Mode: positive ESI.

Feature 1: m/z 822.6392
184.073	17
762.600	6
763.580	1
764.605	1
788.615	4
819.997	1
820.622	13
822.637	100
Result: ether phosphatidylcholine; PC O-40:5; C48H88NO7P; [M+H]+. Retention 7.6 min.
Peaks:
822.637 C48H89NO7P+ precursor
184.073 C5H15NO4P+

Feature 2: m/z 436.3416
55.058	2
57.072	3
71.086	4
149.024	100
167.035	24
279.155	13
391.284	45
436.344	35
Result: C26H46NO4+; most likely C26H42O4 as [M+NH4]+. No structure assigned. Likely class: Benzene and substituted derivatives. Estimated probability 0.94. Retention 8.2 min.
Peaks:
436.344 C26H46NO4+ precursor
391.284 C24H39O4+ (C2H7N lost)
149.024 C8H5O3+

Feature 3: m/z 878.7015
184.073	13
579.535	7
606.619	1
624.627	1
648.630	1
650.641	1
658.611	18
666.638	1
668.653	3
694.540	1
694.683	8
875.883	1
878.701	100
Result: [M+H]+ of PC O-44:5, C52H96NO7P (rule-based lipid annotation). Sum composition; the individual chains are not resolved. Retention 8.7 min.
Peaks:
878.701 C52H97NO7P+ precursor
668.653 C42H86NO4+
666.638 C42H84NO4+
658.611 C43H80NO3+
650.641 C42H84NO3+
648.630 C42H82NO3+
624.627 C40H82NO3+
579.535 C37H71O4+
184.073 C5H15NO4P+

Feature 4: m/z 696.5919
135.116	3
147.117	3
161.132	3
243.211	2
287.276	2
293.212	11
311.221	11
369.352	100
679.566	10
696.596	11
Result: C45H78NO4+; most likely C45H74O4 as [M+NH4]+. No structure assigned. Estimated probability 0.98. Retention 8.8 min.
Peaks:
696.596 C45H78NO4+ precursor
679.566 C45H75O4+ (NH3 lost)
369.352 C27H45+
311.221 C18H31O4+
293.212 C18H29O3+

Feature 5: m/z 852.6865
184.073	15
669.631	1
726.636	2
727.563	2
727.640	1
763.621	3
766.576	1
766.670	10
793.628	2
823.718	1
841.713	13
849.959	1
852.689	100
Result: Level 3: PC O-42:4 | C50H94NO7P | [M+H]+. Sum composition; the individual chains are not resolved. Retention 8.8 min.
Peaks:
852.689 C50H95NO7P+ precursor
766.576 C44H81NO7P+ (C6H14 lost)
763.621 C46H86NO5P+•
727.563 C42H80O7P+
184.073 C5H15NO4P+

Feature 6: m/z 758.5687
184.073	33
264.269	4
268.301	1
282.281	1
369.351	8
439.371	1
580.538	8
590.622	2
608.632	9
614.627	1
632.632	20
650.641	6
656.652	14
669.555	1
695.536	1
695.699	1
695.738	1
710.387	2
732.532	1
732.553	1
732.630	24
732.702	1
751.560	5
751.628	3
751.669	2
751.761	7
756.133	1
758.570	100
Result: Fragments are those of a phosphatidylcholine. Mass fits PC 34:2, C42H80NO8P, as [M+H]+. Sum composition; the individual chains are not resolved. Retention 9.0 min.
Peaks:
758.570 C42H81NO8P+ precursor
590.622 C40H80NO+
369.351 C27H45+
264.269 C18H34N+
184.073 C5H15NO4P+

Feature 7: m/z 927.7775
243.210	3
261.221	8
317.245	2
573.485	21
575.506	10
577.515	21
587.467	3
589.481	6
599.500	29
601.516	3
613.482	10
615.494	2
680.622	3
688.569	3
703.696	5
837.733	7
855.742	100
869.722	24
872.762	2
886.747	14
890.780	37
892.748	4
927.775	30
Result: Composition C57H103N2O7+; not identified further. This ion alone may not settle the call. Estimated probability 0.95. Retention 9.3 min.
Peaks:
927.775 C57H103N2O7+ precursor
886.747 C55H100NO7+ (C2H3N lost)
869.722 C55H97O7+ (C2H6N2 lost)
855.742 C55H99O6+ (C2H4N2O lost)
703.696 C47H91O3+
577.515 C32H69N2O6+
575.506 C37H67O4+
261.221 C18H29O+

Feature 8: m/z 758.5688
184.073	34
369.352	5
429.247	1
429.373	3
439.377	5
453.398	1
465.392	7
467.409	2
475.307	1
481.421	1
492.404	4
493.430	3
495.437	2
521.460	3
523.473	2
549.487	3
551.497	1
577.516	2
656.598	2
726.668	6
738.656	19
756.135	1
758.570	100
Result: PC 34:2, C42H80NO8P, [M+H]+; phosphatidylcholine by its class-specific fragments. Sum composition; the individual chains are not resolved. Retention 9.6 min.
Peaks:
758.570 C42H81NO8P+ precursor
577.516 C37H69O4+
549.487 C35H65O4+
523.473 C33H63O4+
521.460 C33H61O4+
492.404 C30H54NO4+
467.409 C29H55O4+
465.392 C29H53O4+
439.377 C27H51O4+
429.373 C29H49O2+
369.352 C27H45+
184.073 C5H15NO4P+

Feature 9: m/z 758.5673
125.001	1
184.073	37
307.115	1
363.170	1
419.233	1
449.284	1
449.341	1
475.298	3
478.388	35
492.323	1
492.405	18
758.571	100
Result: phosphatidylcholine; PC 34:2; C42H80NO8P; [M+H]+. Sum composition; the individual chains are not resolved. Retention 11.4 min.
Peaks:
758.571 C42H81NO8P+ precursor
492.405 C30H54NO4+
478.388 C29H52NO4+
184.073 C5H15NO4P+

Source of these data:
Organism or sample type: Homo sapiens
Material: plasma
Data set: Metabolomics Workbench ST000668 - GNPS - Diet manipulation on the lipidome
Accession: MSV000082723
